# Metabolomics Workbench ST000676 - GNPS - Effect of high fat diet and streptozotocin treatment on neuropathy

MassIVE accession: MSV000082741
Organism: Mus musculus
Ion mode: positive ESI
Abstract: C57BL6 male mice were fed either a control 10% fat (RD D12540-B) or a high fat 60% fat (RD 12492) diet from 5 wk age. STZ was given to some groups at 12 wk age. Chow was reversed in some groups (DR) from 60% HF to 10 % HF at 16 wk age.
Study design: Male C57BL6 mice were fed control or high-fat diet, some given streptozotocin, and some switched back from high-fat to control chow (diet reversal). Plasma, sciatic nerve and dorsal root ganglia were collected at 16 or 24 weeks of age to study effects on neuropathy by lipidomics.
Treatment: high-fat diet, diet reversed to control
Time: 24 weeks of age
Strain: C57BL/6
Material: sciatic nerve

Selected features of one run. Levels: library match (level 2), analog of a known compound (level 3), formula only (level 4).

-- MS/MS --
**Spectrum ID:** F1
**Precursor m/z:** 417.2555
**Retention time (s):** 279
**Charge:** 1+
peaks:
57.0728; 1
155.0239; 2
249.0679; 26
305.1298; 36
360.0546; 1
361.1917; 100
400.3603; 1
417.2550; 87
Likely formula C25H37O3P ([M+H]+, ion C25H38O3P+). Class: Benzene and substituted derivatives.
Fragment ions: 417.2550: precursor | 361.1917: C21H30O3P+ loss of C4H8 | 305.1298: C17H22O3P+ | 249.0679: C13H14O3P+
Structure candidates for C25H37O3P [M+H]+, most likely first: 0.08 CC(C)(C)c1ccc(OP(C)(=O)Oc2ccc(C(C)(C)C)cc2C(C)(C)C)cc1 (in silico) | 0.05 Cc1ccc(OP(O)Oc2ccc(C(C)(C)C)cc2C(C)(C)C)c(C(C)(C)C)c1 | 0.04 Cc1cc(C(C)(C)C)ccc1OP(O)Oc1ccc(C(C)(C)C)cc1C(C)(C)C | 0.83 other

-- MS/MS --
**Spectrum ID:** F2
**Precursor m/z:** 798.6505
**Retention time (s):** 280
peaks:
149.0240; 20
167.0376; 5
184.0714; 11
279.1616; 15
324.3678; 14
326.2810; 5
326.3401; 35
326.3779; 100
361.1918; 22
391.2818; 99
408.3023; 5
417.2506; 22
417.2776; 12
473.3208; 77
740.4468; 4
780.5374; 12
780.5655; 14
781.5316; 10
Unassigned.

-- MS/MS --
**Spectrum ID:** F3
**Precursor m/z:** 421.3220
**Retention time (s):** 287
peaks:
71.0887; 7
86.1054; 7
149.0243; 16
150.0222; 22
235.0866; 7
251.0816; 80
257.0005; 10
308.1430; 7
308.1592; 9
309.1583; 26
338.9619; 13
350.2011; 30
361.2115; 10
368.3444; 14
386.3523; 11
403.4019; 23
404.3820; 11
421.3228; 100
Unassigned.

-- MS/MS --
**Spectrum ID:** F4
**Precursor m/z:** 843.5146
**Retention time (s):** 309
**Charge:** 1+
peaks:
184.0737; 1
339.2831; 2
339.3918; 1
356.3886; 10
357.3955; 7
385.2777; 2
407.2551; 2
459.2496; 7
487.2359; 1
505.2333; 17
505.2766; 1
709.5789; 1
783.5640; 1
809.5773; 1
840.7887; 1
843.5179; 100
Ion formula probably C46H77NaO10P+.

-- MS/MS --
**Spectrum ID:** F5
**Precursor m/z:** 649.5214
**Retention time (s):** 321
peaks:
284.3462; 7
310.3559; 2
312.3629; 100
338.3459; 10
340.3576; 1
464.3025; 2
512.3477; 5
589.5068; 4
Unassigned.

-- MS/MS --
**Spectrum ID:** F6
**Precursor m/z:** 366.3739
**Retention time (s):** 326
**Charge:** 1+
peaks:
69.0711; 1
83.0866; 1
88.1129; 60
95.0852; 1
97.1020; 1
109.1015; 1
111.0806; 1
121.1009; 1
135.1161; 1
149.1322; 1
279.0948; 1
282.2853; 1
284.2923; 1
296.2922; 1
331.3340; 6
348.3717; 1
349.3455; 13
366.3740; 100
Ion formula C24H48NO+; adduct and structure open.
Fragment ions: 366.3740: precursor | 349.3455: C24H45O+ loss of NH3 | 331.3340: C24H43+ loss of H2O + NH3 | 88.1129: C5H14N+

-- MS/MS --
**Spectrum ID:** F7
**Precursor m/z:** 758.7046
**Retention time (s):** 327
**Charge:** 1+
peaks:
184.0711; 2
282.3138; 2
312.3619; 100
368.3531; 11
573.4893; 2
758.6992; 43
The ion is best explained as C49H92NO4+.
Fragment ions: 758.6992: precursor | 368.3531: C23H46NO2+ | 312.3619: C21H46N+

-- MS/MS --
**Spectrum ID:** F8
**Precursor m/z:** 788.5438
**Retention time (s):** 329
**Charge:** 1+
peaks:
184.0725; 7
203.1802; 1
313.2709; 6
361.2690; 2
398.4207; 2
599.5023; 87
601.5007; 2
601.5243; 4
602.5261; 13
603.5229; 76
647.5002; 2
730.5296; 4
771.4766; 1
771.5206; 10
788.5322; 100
[M+NH4]+ of PG 36:4, C42H75O10P (rule-based lipid annotation).
Fragment ions: 771.5206: C42H76O10P+ loss of NH3 | 602.5261: C35H73NO4P+ | 599.5023: C39H67O4+

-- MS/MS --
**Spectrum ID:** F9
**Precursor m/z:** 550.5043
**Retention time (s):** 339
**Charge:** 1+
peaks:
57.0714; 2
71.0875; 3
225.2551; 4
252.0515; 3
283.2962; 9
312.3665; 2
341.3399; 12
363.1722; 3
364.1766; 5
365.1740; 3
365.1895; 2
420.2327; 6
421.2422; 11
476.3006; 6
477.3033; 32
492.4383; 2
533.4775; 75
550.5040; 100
Likely formula C31H64O6 ([M+NH4]+, ion C31H68NO6+). Class: Organooxygen compounds.
Fragment ions: 550.5040: precursor | 533.4775: C31H65O6+ loss of NH3
Structure candidates for C31H64O6 [M+NH4]+, most likely first: 0.18 CCCCCCCCCCCCCCCCOCC(C)OCC(C)OCC(C)OCC(C)OCC(C)O (in silico) | 0.05 CCCCCCCCCCCCCCCCOC(C)COC(C)COC(C)COC(C)COC(C)CO (in silico) | 0.77 other

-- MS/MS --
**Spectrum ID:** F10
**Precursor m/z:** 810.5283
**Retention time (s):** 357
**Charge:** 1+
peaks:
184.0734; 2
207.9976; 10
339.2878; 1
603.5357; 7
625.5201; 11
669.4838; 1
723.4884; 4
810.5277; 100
Lipid PS 36:2 (C42H78NO10P, [M+Na]+); chains and positions are not fixed. This ion alone may not settle the call.
Fragment ions: 810.5277: precursor | 603.5357: C39H71O4+ | 207.9976: C3H8NNaO6P+

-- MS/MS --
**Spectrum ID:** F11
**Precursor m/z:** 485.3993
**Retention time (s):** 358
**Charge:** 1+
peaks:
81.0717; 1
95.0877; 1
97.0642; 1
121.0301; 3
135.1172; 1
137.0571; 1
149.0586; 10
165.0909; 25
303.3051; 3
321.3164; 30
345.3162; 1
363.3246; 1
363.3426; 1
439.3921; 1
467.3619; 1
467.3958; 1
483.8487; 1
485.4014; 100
Ion formula probably C32H53O3+.
Fragment ions: 485.4014: precursor | 363.3246: C24H43O2+ | 321.3164: C22H41O+ | 303.3051: C22H39+ | 165.0909: C10H13O2+ | 149.0586: C9H9O2+

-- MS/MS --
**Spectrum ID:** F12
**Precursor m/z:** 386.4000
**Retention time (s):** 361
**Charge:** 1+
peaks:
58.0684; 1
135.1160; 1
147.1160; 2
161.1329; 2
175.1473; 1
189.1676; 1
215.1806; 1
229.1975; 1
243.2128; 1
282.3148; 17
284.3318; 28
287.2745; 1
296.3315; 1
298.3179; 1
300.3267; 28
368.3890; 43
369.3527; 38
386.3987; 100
Ion formula C24H52NO2+; adduct and structure open.
Fragment ions: 386.3987: precursor | 368.3890: C24H50NO+ loss of H2O | 300.3267: C19H42NO+ loss of C5H10O | 284.3318: C19H42N+ | 282.3148: C19H40N+

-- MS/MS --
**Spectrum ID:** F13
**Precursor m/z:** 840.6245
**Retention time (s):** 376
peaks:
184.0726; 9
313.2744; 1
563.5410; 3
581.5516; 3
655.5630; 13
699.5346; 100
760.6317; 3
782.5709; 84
Not annotated.

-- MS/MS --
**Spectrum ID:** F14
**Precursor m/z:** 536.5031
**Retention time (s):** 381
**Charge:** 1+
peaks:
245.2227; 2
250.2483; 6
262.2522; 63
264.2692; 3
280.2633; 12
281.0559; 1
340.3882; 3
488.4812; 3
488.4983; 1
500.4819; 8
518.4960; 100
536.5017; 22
Likely formula C34H65NO3 ([M+H]+, ion C34H66NO3+). Class: Sphingolipids.
Fragment ions: 536.5017: precursor | 518.4960: C34H64NO2+ loss of H2O | 500.4819: C34H62NO+ loss of 2 H2O | 280.2633: C18H34NO+ | 262.2522: C18H32N+

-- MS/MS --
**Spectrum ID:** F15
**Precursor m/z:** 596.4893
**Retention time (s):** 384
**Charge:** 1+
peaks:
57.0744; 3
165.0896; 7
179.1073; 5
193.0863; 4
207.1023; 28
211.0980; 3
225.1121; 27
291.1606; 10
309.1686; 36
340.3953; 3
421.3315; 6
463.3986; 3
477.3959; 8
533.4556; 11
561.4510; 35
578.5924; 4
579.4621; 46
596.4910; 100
Ion formula probably C35H66NO6+.
Fragment ions: 596.4910: precursor | 579.4621: C35H63O6+ loss of NH3 | 561.4510: C35H61O5+ loss of H2O + NH3 | 533.4556: C34H61O4+ loss of CH5NO2 | 463.3986: C26H55O6+ | 421.3315: C26H45O4+ | 340.3953: C23H50N+ | 309.1686: C17H25O5+ | 225.1121: C12H17O4+ | 207.1023: C12H15O3+ | 193.0863: C11H13O3+ | 179.1073: C11H15O2+ | 165.0896: C10H13O2+

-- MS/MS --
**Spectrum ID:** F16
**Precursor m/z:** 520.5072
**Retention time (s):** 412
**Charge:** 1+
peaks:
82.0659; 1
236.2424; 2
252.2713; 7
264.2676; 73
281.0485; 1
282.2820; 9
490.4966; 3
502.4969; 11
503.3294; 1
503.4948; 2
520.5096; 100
Ion formula C34H66NO2+; adduct and structure open. Class: Sphingolipids.
Fragment ions: 520.5096: precursor | 502.4969: C34H64NO+ loss of H2O | 490.4966: C33H64NO+ loss of CH2O | 264.2676: C18H34N+

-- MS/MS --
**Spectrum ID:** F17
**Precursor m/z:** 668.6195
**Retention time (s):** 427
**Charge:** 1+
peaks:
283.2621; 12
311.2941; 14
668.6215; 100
Ion formula probably C41H82NO5+.
Fragment ions: 668.6215: precursor | 311.2941: C20H39O2+ | 283.2621: C18H35O2+

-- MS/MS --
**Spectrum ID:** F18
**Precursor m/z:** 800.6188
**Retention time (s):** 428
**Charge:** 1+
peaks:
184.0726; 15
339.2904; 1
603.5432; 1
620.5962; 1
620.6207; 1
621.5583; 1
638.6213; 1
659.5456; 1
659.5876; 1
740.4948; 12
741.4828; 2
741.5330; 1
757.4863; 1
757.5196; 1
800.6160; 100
Ion formula C45H87NO8P+; adduct and structure open.
Fragment ions: 800.6160: precursor | 638.6213: C44H80NO+ | 620.5962: C40H78NO3+ | 339.2904: C21H39O3+ | 184.0726: C5H15NO4P+

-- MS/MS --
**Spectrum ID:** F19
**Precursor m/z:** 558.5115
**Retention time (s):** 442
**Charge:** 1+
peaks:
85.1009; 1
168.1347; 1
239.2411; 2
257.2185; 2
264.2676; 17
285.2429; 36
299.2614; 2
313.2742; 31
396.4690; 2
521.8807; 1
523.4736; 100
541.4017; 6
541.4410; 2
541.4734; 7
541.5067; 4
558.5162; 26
Lipid: DG 14:0_16:0 (C33H64O5, [M+NH4]+). Branching and the place of the chain on the backbone are not determined.
Fragment ions: 523.4736: C33H63O4+ loss of H2O + NH3 | 313.2742: C19H37O3+ | 285.2429: C17H33O3+ | 264.2676: C18H34N+

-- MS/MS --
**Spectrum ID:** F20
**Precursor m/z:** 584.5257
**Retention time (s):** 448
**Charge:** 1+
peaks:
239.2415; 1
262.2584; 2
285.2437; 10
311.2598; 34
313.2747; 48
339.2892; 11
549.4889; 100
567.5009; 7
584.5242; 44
Ion formula C35H70NO5+; adduct and structure open. Class: Glycerolipids.
Fragment ions: 584.5242: precursor | 567.5009: C35H67O5+ loss of NH3 | 549.4889: C35H65O4+ loss of H2O + NH3 | 339.2892: C21H39O3+ | 313.2747: C19H37O3+ | 285.2437: C17H33O3+

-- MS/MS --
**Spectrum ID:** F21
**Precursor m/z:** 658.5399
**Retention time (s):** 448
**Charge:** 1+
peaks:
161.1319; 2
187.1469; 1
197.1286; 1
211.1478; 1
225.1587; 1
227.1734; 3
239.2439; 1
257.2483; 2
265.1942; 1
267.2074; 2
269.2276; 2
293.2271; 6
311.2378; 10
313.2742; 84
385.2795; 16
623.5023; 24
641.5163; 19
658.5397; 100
Level 3: C41H68O5 | [M+NH4]+ | DG 16:0_22:6 or isomer. Double-bond positions are not determined. (diacylglycerol).
Fragment ions: 658.5397: precursor | 641.5163: C41H69O5+ loss of NH3 | 623.5023: C41H67O4+ loss of H2O + NH3 | 313.2742: C19H37O3+ | 311.2378: C22H31O+ | 293.2271: C22H29+ | 269.2276: C20H29+ | 265.1942: C20H25+ | 257.2483: C16H33O2+ | 211.1478: C16H19+ | 187.1469: C14H19+ | 161.1319: C12H17+

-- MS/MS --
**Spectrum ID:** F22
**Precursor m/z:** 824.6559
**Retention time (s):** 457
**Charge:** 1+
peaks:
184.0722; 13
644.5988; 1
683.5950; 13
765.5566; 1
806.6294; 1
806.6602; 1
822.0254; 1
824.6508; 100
Level 3: PC O-40:4 | C48H90NO7P | [M+H]+.
Fragment ions: 824.6508: precursor | 683.5950: C45H79O4+ | 184.0722: C5H15NO4P+

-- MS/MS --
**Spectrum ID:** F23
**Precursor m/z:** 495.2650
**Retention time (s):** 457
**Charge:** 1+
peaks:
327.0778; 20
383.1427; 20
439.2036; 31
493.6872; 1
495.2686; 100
Ion formula C30H40O4P+; adduct and structure open. Class: Organic phosphoric acids and derivatives. May be an in-source fragment.
Fragment ions: 495.2686: precursor | 439.2036: C26H32O4P+ loss of C4H8 | 383.1427: C22H24O4P+ | 327.0778: C18H16O4P+

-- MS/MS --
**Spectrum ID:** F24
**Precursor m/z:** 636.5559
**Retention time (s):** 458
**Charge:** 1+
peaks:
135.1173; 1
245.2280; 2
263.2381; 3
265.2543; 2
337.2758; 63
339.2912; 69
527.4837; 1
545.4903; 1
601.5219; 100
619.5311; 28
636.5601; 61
Ion formula C39H74NO5+; adduct and structure open. Class: Glycerolipids.
Fragment ions: 636.5601: precursor | 619.5311: C39H71O5+ loss of NH3 | 601.5219: C39H69O4+ loss of H2O + NH3 | 337.2758: C24H35N+•

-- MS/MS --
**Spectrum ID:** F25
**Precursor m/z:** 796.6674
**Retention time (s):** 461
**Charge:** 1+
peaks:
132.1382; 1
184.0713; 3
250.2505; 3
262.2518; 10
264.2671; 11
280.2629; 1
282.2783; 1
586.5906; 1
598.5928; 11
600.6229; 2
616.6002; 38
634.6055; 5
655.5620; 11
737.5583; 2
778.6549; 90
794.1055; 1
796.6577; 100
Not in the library, but it fragments like HexCer 42:2;O2 offset by -14.0157 = -CH2. That gives C47H89NO8 ([M+H]+). The link is tentative.
Fragment ions: 796.6577: precursor | 778.6549: C47H88NO7+ loss of H2O | 598.5928: C41H76NO+ | 280.2629: C18H34NO+ | 262.2518: C18H32N+

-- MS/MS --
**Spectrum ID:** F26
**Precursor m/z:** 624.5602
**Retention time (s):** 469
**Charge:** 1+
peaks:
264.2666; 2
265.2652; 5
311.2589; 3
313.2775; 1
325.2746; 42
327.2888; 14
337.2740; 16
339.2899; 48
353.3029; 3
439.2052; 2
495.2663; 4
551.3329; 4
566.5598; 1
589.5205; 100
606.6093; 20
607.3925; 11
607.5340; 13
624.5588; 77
DG 35:2, C38H70O5, [M+NH4]+; diacylglycerol by its class-specific fragments. Only the total of carbons and double bonds is known.
Fragment ions: 624.5588: precursor | 589.5205: C38H69O4+ loss of H2O + NH3 | 339.2899: C21H39O3+ | 337.2740: C21H37O3+ | 327.2888: C20H39O3+ | 325.2746: C20H37O3+

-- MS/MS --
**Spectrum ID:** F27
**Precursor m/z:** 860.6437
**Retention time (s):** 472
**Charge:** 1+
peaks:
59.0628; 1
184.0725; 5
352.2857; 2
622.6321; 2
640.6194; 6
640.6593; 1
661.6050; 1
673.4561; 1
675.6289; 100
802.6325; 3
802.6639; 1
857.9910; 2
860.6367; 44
Level 3: PS 41:1 | C47H90NO10P | [M+H]+. Only the total of carbons and double bonds is known.
Fragment ions: 860.6367: precursor | 675.6289: C44H83O4+ | 640.6194: C40H82NO4+

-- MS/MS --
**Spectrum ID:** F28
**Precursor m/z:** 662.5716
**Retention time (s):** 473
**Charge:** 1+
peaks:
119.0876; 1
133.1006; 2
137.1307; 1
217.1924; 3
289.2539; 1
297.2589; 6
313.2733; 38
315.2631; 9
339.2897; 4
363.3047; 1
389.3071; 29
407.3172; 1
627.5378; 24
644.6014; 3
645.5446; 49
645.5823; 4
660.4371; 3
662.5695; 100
Lipid: DG 16:0_22:4 (C41H72O5, [M+NH4]+).
Fragment ions: 662.5695: precursor | 645.5446: C41H73O5+ loss of NH3 | 627.5378: C41H71O4+ loss of H2O + NH3 | 389.3071: C25H41O3+ | 339.2897: C21H39O3+ | 313.2733: C19H37O3+ | 297.2589: C22H33+

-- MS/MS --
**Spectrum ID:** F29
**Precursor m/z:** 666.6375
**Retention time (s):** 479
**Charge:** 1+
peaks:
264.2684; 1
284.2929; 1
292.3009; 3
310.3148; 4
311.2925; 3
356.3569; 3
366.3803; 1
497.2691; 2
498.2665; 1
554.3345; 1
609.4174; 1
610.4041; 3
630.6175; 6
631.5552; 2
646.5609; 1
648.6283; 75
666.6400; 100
Likely formula C42H83NO4 ([M+H]+, ion C42H84NO4+).
Fragment ions: 666.6400: precursor | 648.6283: C42H82NO3+ loss of H2O | 630.6175: C42H80NO2+ loss of 2 H2O | 292.3009: C20H38N+
